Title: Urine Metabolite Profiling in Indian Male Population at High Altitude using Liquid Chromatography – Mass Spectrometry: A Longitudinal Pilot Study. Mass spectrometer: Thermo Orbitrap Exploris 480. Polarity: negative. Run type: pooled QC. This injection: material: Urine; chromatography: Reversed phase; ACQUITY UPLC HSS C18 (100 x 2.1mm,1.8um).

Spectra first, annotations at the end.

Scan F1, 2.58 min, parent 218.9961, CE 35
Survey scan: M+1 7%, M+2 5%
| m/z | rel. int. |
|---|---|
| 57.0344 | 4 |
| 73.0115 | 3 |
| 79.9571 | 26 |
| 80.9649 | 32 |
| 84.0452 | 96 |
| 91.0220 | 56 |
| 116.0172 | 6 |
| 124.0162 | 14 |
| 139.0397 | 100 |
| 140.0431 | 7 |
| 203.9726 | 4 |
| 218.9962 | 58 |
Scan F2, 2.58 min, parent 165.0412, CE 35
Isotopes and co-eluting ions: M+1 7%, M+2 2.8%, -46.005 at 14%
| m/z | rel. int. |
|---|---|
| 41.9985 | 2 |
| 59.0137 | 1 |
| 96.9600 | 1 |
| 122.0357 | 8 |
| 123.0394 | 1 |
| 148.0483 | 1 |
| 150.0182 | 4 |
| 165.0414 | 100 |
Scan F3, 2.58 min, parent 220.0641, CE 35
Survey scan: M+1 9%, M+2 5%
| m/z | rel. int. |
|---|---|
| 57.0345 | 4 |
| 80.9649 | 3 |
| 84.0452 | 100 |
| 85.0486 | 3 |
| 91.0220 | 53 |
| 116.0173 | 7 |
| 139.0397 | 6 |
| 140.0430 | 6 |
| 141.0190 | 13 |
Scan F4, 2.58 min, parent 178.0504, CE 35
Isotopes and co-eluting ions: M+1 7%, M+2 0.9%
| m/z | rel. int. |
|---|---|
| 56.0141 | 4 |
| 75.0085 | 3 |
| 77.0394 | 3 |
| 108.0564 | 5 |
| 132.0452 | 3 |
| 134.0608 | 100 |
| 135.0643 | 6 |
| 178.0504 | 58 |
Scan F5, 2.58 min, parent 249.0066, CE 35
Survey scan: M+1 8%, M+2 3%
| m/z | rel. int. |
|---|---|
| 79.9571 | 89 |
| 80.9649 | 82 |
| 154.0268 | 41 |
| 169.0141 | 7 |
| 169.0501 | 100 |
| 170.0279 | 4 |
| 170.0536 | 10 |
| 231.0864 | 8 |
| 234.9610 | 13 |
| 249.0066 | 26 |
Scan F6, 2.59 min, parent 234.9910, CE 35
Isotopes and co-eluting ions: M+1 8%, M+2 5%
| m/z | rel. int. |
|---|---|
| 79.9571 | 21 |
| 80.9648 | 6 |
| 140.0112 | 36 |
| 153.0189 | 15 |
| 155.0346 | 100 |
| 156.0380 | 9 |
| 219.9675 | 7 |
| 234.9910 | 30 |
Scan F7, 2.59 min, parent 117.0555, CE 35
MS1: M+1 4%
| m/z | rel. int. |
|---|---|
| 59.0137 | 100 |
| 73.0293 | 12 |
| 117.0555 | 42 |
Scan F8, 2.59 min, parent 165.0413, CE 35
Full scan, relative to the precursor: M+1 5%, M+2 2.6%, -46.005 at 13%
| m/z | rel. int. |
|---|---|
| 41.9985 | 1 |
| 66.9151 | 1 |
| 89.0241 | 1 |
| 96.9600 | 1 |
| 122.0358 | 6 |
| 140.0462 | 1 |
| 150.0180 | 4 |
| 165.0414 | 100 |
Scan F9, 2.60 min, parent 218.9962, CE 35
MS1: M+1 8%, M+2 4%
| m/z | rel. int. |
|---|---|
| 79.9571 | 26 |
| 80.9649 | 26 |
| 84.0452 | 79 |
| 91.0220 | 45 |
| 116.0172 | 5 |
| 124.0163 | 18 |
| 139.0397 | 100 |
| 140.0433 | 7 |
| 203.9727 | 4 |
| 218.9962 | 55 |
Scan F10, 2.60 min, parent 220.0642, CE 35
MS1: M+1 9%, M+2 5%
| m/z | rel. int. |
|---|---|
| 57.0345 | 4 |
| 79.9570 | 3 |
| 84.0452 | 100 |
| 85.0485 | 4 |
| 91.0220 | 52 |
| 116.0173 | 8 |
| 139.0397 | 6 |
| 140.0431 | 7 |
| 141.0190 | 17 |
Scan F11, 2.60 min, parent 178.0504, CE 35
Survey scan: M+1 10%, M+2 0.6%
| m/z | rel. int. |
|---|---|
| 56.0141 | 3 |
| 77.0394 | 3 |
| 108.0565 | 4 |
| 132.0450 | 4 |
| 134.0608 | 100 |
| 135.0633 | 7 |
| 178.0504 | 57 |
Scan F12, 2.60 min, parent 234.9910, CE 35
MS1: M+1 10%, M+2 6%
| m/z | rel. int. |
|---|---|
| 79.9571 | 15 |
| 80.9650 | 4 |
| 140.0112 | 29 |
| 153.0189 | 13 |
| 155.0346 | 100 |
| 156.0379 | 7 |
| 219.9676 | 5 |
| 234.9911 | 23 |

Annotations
F1 (218.9961): Likely formula C7H8O6S ([M-H]-, ion C7H7O6S-). Estimated probability 1.00.
Peak assignments: m/z 80.9649 HO3S- | m/z 124.0162 C6H4O3-• | m/z 139.0397 C7H7O3- (SO3 lost) | m/z 218.9962 precursor
Ranked candidates for C7H8O6S [M-H]-: 14% (4-hydroxy-2-methoxyphenyl) hydrogen sulfate, COc1cc(O)ccc1OS(=O)(=O)O | 9% COc1cc(OS(=O)(=O)O)ccc1O (in silico) | 4% Methylpyrogallol sulfate 1, COc1cccc(O)c1OS(=O)(=O)O | 73% none of these
F2 (165.0412): Ion formula C6H5N4O2-; adduct and structure open. Class: Imidazopyrimidines.
Peak assignments: m/z 41.9985 CNO- | m/z 59.0137 C2H3O2- | m/z 122.0357 C5H4N3O- (HNCO lost) | m/z 165.0414 precursor
F3 (220.0641): Likely formula C8H15NO4S ([M-H]-, ion C8H14NO4S-). Estimated probability 1.00.
Peak assignments: m/z 57.0345 C3H5O- | m/z 84.0452 C4H6NO- | m/z 91.0220 C3H7OS- | m/z 116.0173 C4H6NOS- | m/z 139.0397 C7H7O3- (CH7NOS lost) | m/z 141.0190 C6H5O4- (C2H9NS lost)
Ranked candidates for C8H15NO4S [M-H]-: 10% N-Acetyl-S-(2-hydroxypropyl)-cysteine, CC(=O)NC(CSCC(C)O)C(=O)O | 8% 2-acetamido-3-propylsulfinylpropanoic acid, CCCS(=O)CC(NC(C)=O)C(=O)O | 82% none of these
F4 (178.0504): Ion formula C9H8NO3-; adduct and structure open.
Peak assignments: m/z 56.0141 C2H2NO- | m/z 134.0608 C8H8NO- (CO2 lost) | m/z 178.0504 precursor
F5 (249.0066): Likely formula C8H10O7S ([M-H]-, ion C8H9O7S-). Class: Organic sulfuric acids and derivatives. Estimated probability 0.98.
Peak assignments: m/z 80.9649 HO3S- | m/z 154.0268 C7H6O4-• | m/z 169.0141 C7H5O5- (CH4O2S lost) | m/z 169.0501 C8H9O4- (SO3 lost) | m/z 249.0066 precursor
Ranked candidates for C8H10O7S [M-H]-: 6% COc1cc(O)cc(OC)c1OS(=O)(=O)O (in silico) | 6% COc1cc(OS(=O)(=O)O)cc(OC)c1O (in silico) | 88% none of these
F6 (234.9910): Likely formula C7H8O7S ([M-H]-, ion C7H7O7S-). Class: Organic sulfuric acids and derivatives. Estimated probability 0.99.
Peak assignments: m/z 80.9648 HO3S- | m/z 140.0112 C6H4O4-• | m/z 153.0189 C7H5O4- (H2O3S lost) | m/z 155.0346 C7H7O4- (SO3 lost) | m/z 234.9910 precursor
Ranked candidates for C7H8O7S [M-H]-: 7% COc1cc(O)c(OS(=O)(=O)O)c(O)c1 (in silico) | 4% COc1cc(O)c(O)c(OS(=O)(=O)O)c1 (in silico) | 89% none of these
F7 (117.0555): Ion formula C5H9O3-; adduct and structure open. Estimated probability 1.00.
Peak assignments: m/z 59.0137 C2H3O2- (C3H6O lost) | m/z 73.0293 C3H5O2- (C2H4O lost) | m/z 117.0555 precursor
F8 (165.0413): Ion formula C6H5N4O2-; adduct and structure open. Class: Imidazopyrimidines.
Peak assignments: m/z 41.9985 CNO- | m/z 122.0358 C5H4N3O- (HNCO lost) | m/z 165.0414 precursor
F9 (218.9962): Likely formula C7H8O6S ([M-H]-, ion C7H7O6S-). Class: Organic sulfuric acids and derivatives.
Peak assignments: m/z 80.9649 HO3S- | m/z 124.0163 C6H4O3-• | m/z 139.0397 C7H7O3- (SO3 lost) | m/z 218.9962 precursor
Ranked candidates for C7H8O6S [M-H]-: 14% (4-hydroxy-2-methoxyphenyl) hydrogen sulfate, COc1cc(O)ccc1OS(=O)(=O)O | 9% COc1cc(OS(=O)(=O)O)ccc1O (in silico) | 4% Methylpyrogallol sulfate 1, COc1cccc(O)c1OS(=O)(=O)O | 73% none of these
F10 (220.0642): Likely formula C8H15NO4S ([M-H]-, ion C8H14NO4S-). Class: Carboxylic acids and derivatives.
Peak assignments: m/z 84.0452 C4H6NO- | m/z 91.0220 C3H7OS- | m/z 116.0173 C4H6NOS- | m/z 139.0397 C7H7O3- (CH7NOS lost) | m/z 141.0190 C6H5O4- (C2H9NS lost)
Ranked candidates for C8H15NO4S [M-H]-: 10% N-Acetyl-S-(2-hydroxypropyl)-cysteine, CC(=O)NC(CSCC(C)O)C(=O)O | 8% 2-acetamido-3-propylsulfinylpropanoic acid, CCCS(=O)CC(NC(C)=O)C(=O)O | 82% none of these
F11 (178.0504): Ion formula C9H8NO3-; adduct and structure open. Estimated probability 1.00.
Peak assignments: m/z 132.0450 C8H6NO- (CH2O2 lost) | m/z 134.0608 C8H8NO- (CO2 lost) | m/z 178.0504 precursor
F12 (234.9910): Likely formula C7H8O7S ([M-H]-, ion C7H7O7S-). Class: Organic sulfuric acids and derivatives. Estimated probability 0.99.
Peak assignments: m/z 80.9650 HO3S- | m/z 140.0112 C6H4O4-• | m/z 153.0189 C7H5O4- (H2O3S lost) | m/z 155.0346 C7H7O4- (SO3 lost) | m/z 234.9911 precursor
Ranked candidates for C7H8O7S [M-H]-: 7% COc1cc(O)c(OS(=O)(=O)O)c(O)c1 (in silico) | 4% COc1cc(O)c(O)c(OS(=O)(=O)O)c1 (in silico) | 89% none of these
